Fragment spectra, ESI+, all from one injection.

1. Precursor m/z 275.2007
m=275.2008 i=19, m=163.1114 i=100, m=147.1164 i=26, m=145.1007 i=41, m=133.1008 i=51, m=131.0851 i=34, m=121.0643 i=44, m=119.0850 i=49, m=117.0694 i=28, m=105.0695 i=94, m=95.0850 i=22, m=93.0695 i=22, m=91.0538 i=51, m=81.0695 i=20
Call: The ion is C18H27O2+. Confidence 1.00. RT 13.6 min.
Fragment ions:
  m/z 275.2008 C18H27O2+ precursor
  m/z 163.1114 C11H15O+
  m/z 147.1164 C11H15+
  m/z 145.1007 C11H13+
  m/z 133.1008 C10H13+
  m/z 131.0851 C10H11+
  m/z 121.0643 C8H9O+
  m/z 119.0850 C9H11+
  m/z 117.0694 C9H9+
  m/z 105.0695 C8H9+
  m/z 95.0850 C7H11+
  m/z 93.0695 C7H9+
  m/z 91.0538 C7H7+
  m/z 81.0695 C6H9+

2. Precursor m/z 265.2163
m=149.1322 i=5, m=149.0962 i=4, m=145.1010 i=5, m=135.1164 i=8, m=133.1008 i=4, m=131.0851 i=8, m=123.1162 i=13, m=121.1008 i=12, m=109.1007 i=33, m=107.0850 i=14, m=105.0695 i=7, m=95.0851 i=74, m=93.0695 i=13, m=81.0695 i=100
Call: The ion is C17H29O2+. Confidence 1.00. RT 13.6 min.
Fragment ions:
  m/z 149.1322 C11H17+
  m/z 149.0962 C10H13O+
  m/z 145.1010 C11H13+
  m/z 135.1164 C10H15+
  m/z 133.1008 C10H13+
  m/z 131.0851 C10H11+
  m/z 123.1162 C9H15+
  m/z 121.1008 C9H13+
  m/z 109.1007 C8H13+
  m/z 107.0850 C8H11+
  m/z 105.0695 C8H9+
  m/z 95.0851 C7H11+
  m/z 93.0695 C7H9+
  m/z 81.0695 C6H9+

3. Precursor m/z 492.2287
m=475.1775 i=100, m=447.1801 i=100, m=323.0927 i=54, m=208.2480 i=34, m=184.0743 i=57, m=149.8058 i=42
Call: Not annotated. RT 13.7 min.

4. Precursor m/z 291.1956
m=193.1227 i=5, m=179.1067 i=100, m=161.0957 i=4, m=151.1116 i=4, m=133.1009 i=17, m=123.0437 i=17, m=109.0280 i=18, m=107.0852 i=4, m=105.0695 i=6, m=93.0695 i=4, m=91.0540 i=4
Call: The ion is C18H27O3+. Confidence 1.00. RT 13.7 min.
Fragment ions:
  m/z 193.1227 C12H17O2+ loss of C6H10O
  m/z 179.1067 C11H15O2+
  m/z 161.0957 C11H13O+
  m/z 133.1009 C10H13+
  m/z 123.0437 C7H7O2+
  m/z 109.0280 C6H5O2+
  m/z 105.0695 C8H9+

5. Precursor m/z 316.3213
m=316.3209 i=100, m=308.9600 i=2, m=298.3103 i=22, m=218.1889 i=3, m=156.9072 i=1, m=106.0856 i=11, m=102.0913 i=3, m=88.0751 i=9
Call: The ion is C19H42NO2+. Confidence 1.00. RT 13.8 min.
Fragment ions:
  m/z 316.3209 C19H42NO2+ precursor
  m/z 298.3103 C19H40NO+ loss of H2O

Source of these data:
Species: Sorghum bicolor
Instrument: Orbitrap Fusion
Study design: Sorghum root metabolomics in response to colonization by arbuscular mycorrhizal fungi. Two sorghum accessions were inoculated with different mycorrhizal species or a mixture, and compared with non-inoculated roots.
Material: root
Method: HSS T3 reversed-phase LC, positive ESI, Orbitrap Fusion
Strain: accession PI29
Data set: Sorghum Root Metabolomics
Keywords: Sorghum, root, plant
MassIVE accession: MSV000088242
